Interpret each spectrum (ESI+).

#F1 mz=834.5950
125.000 / 6 C2H6O4P+
184.074 / 100 C5H15NO4P+
185.077 / 8
186.078 / 2
832.584 / 1
834.596 / 18 precursor
-> phosphatidylcholine; PC 40:6; C48H84NO8P; [M+H]+. Sum composition; the individual chains are not resolved. Retention 99 s. Energy setting: 15.

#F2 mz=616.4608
117.093 / 4
131.072 / 2
133.086 / 35 C6H13O3+
134.089 / 4
141.163 / 4 C10H21+
177.112 / 25 C8H17O4+
178.115 / 3
185.189 / 2
185.195 / 2
195.238 / 2
221.141 / 4
229.217 / 5 C14H29O2+
265.165 / 2
273.029 / 2
283.175 / 2
441.272 / 2
459.278 / 8 C20H43O11+
460.275 / 3
526.514 / 2
555.407 / 2
556.407 / 4 C27H58NO10+
593.142 / 2
597.481 / 2
599.435 / 77 C30H63O11+
600.436 / 24
600.458 / 2
601.442 / 5
616.461 / 100 precursor
-> Ion C30H66NO11+, likely [M+NH4]+ of C30H62O11; structure open. Retention 84 s. Energy setting: 15.
Chance of each structure for C30H62O11 [M+NH4]+: 52% CCCCCCCCCCOCCOCCOCCOCCOCCOCCOCCOCCOCCOCCO | 48% not listed

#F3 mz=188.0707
102.037 / 7
105.032 / 7 C7H5O+
115.016 / 8
115.054 / 38 C9H7+
115.058 / 21
116.051 / 14
117.056 / 37
117.068 / 13
118.065 / 100 C8H8N+
119.066 / 6
122.068 / 5
128.058 / 13
131.058 / 5
131.064 / 11
131.077 / 11
142.064 / 23 C10H8N+
143.072 / 30 C10H9N+•
143.078 / 15
144.080 / 33
144.106 / 13
146.058 / 5
146.066 / 9
149.047 / 7
149.116 / 6
170.056 / 6
170.060 / 7 C11H8NO+
171.117 / 7
176.104 / 8
-> The ion is C11H10NO2+. Retention 404 s. Energy setting: 15.

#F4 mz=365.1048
115.948 / 1
133.117 / 1
134.172 / 1
144.106 / 1
159.817 / 1
175.137 / 1
184.070 / 1
196.097 / 1
203.053 / 9 C6H12NaO6+
209.221 / 1
217.189 / 1
241.152 / 6
241.157 / 2
254.224 / 1
257.906 / 1
277.171 / 1
277.194 / 1
293.791 / 1
296.917 / 1
302.687 / 1
302.851 / 1
305.086 / 4 C10H18NaO9+
323.181 / 1
326.967 / 2
347.095 / 1 C12H20NaO10+
352.186 / 1
357.333 / 1
365.105 / 100 precursor
-> The ion is C12H22NaO11+. Retention 648 s. Energy setting: 15.

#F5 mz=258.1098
104.108 / 80 C5H14NO+
105.104 / 3
105.112 / 6
108.080 / 1
116.073 / 1
125.000 / 100 C2H6O4P+
126.003 / 3
132.091 / 1
166.063 / 29 C5H13NO3P+
167.065 / 3
180.908 / 2
181.023 / 1
181.076 / 1
184.074 / 27 C5H15NO4P+
185.078 / 2
228.097 / 1
234.079 / 1
235.828 / 2
240.100 / 3
244.175 / 2
258.106 / 1
-> The ion is C8H21NO6P+. Retention 648 s. Energy setting: 15.

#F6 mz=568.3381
105.109 / 1
125.000 / 18 C2H6O4P+
147.114 / 1
156.038 / 1
166.062 / 2
184.073 / 100 C5H15NO4P+
185.070 / 3
185.077 / 4
186.075 / 1
241.187 / 1
286.313 / 2
385.276 / 2
508.244 / 1
550.319 / 2
551.317 / 1
568.331 / 1
568.344 / 2 precursor
-> The ion is C30H51NO7P+. Class: Glycerophospholipids. Retention 184 s. Energy setting: 15.

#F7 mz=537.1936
104.108 / 31 C5H14NO+
128.957 / 5
144.925 / 3
147.066 / 4
148.067 / 2
195.018 / 2
221.019 / 100
221.155 / 2
222.023 / 6
232.090 / 2
266.019 / 4
269.004 / 5
280.092 / 72 C8H20NNaO6P+
281.049 / 4
281.090 / 3
281.102 / 2
282.093 / 2
287.212 / 2
290.886 / 4
318.187 / 2
329.966 / 2
382.797 / 3
399.302 / 2
434.992 / 2
460.939 / 2
465.174 / 2
519.340 / 3
521.359 / 3
-> The ion is C16H40N2NaO12P2+. Retention 641 s. Energy setting: 15.

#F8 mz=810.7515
111.113 / 3
124.122 / 6
137.131 / 8
139.113 / 7 C9H15O+
155.107 / 4
235.245 / 3
461.874 / 5
509.454 / 9 C32H61O4+
523.471 / 19 C33H63O4+
537.485 / 100 C34H65O4+
538.480 / 5
538.495 / 29
539.480 / 4
539.498 / 10
551.505 / 28 C35H67O4+
552.434 / 5
552.499 / 8 C34H66NO4+
552.515 / 17
555.500 / 5 C34H67O5+
565.522 / 19 C36H69O4+
566.509 / 3
591.305 / 4
617.015 / 3
617.211 / 93
617.314 / 3
632.408 / 4
733.062 / 7
755.498 / 5
-> [M+NH4]+ of TG 47:0, C50H96O6 (rule-based lipid annotation). Sum composition; the individual chains are not resolved. Retention 964 s. Energy setting: 15.

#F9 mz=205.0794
104.051 / 3
106.066 / 12 C7H8N+
109.011 / 1
131.061 / 13 C8H7N2+
132.065 / 2
136.022 / 3
162.039 / 1
162.091 / 1
163.033 / 43 C8H7N2S+
164.040 / 100 C8H8N2S+•
165.044 / 13
166.036 / 4
176.106 / 2
192.138 / 5
193.145 / 4
205.080 / 3 precursor
-> Ion C11H13N2S+, likely [M+H]+ of C11H12N2S; structure open. Retention 82 s. Energy setting: 15.
Chance of each structure for C11H12N2S [M+H]+: 21% 6-methyl-2-prop-2-enylsulfanyl-1H-benzimidazole, C=CCSc1nc2ccc(C)cc2[nH]1 | 4% 4-methyl-2-prop-2-enylsulfanyl-1H-benzimidazole, C=CCSc1nc2c(C)cccc2[nH]1 | 75% not listed

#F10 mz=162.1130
102.092 / 77 C5H12NO+
103.039 / 60 C4H7O3+
103.087 / 1
103.095 / 5
104.042 / 1
105.048 / 1
106.009 / 1
122.156 / 1
149.922 / 1
162.113 / 100 precursor
-> The ion is C7H16NO3+. Class: Organonitrogen compounds. Retention 583 s. Energy setting: 15.

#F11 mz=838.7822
111.116 / 7 C8H15+
149.047 / 6
185.081 / 7 C9H13O4+
208.031 / 6
250.972 / 6
270.989 / 7
283.055 / 10
328.301 / 6 C23H38N+
431.086 / 6
537.485 / 19 C34H65O4+
538.503 / 9
551.502 / 49 C35H67O4+
552.492 / 10
552.505 / 13
563.507 / 8
565.518 / 100 C36H69O4+
566.526 / 23
567.525 / 9
577.511 / 5
579.534 / 21 C37H71O4+
580.531 / 14 C36H70NO4+
594.553 / 8
649.661 / 7
676.083 / 6
699.492 / 6
746.659 / 7
763.243 / 7
838.790 / 6 precursor
-> [M+NH4]+ of TG 49:0, C52H100O6 (rule-based lipid annotation). Retention 968 s. Energy setting: 15.

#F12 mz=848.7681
107.084 / 4
133.098 / 4
267.998 / 3
313.273 / 6 C19H37O3+
355.068 / 4
441.247 / 4
445.102 / 3
523.463 / 4
549.487 / 32 C35H65O4+
550.483 / 9 C34H64NO4+
551.501 / 51 C35H67O4+
552.496 / 5 C34H66NO4+
552.510 / 12
561.493 / 3
563.503 / 10 C36H67O4+
575.493 / 17 C36H65NO4+•
575.506 / 16 C37H67O4+
576.496 / 11 C36H66NO4+
576.508 / 16 C37H68O4+•
577.510 / 43 C36H67NO4+•
577.520 / 100 C37H69O4+
578.504 / 6
578.522 / 26
579.526 / 7
592.542 / 5
603.538 / 5 C39H71O4+
605.538 / 4
660.255 / 4
-> The ion is C53H102NO6+. Class: Glycerolipids. Retention 952 s. Energy setting: 15.

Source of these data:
Instrument: Waters SYNAPT G2-S
